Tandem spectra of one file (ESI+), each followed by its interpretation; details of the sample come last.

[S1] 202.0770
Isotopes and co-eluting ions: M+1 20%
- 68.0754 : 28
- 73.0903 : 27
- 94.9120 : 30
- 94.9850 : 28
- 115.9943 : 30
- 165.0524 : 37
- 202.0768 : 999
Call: No confident match or formula. RT 10.6 min. CE 35.

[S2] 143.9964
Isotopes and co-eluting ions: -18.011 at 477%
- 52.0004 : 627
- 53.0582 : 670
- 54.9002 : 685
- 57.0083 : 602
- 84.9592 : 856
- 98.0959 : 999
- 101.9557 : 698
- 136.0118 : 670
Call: Not annotated. RT 10.6 min. CE 35.

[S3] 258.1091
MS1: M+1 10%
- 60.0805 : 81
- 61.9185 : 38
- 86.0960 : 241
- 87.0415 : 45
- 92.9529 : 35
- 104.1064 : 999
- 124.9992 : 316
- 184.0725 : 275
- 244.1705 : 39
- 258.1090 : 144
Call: Characteristic ions: 104.1064 choline. [M]+, C8H21NO6P, C[N+](C)(C)CCOP(=O)(O)OCC(O)CO, Glycero-3-phosphocholine [level 2]. RT 10.6 min. CE 35.

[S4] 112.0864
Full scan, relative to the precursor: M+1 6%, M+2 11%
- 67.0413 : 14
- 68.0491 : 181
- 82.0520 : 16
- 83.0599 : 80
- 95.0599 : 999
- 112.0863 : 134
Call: Fragment formulas: 95.0599 C5H7N2+, 68.0491 C4H6N+. [M+H]+ of Histamine (C5H9N3); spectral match. NCCc1c[nH]cn1. RT 10.7 min. CE 35.

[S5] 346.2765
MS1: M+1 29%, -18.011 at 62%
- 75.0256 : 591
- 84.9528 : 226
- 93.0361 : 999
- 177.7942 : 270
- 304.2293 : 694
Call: Unknown. RT 10.7 min. CE 35.

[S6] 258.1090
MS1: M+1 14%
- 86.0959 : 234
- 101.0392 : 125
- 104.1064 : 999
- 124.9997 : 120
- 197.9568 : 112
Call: Fragment formulas: 124.9997 C2H6O4P+, 104.1064 C5H14NO+, 86.0959 C5H12N+. Composition C8H21NO6P+; not identified further. RT 10.7 min. CE 35.

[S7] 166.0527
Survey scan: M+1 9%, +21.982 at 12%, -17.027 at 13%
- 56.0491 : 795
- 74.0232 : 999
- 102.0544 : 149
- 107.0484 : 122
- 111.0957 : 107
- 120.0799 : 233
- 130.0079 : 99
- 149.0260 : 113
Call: Assigned ions: 102.0544 C4H8NO2+, 74.0232 C2H4NO2+, 56.0491 C3H6N+. [M+H]+ of C5H11NO3S. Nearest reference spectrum Methionine sulfoxide, CS(=O)CCC(N)C(=O)O; the fit is partial, so an isomer is as likely. RT 10.8 min. CE 35.

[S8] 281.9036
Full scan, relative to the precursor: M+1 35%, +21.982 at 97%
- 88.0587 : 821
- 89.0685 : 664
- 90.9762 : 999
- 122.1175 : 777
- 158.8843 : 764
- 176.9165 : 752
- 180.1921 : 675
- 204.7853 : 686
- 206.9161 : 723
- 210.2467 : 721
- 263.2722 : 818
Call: No annotation. RT 10.8 min. CE 35.

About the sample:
Species: Homo sapiens
Mass spectrometer: Obitrap ID-X Tribrid
This injection: method: HILIC, positive ESI, metabolomics; decomposition stage: Fresh; time: 2-10 days (fresh, pre-placement); material: tibial bone; clinical group: deceased body donor
Dataset: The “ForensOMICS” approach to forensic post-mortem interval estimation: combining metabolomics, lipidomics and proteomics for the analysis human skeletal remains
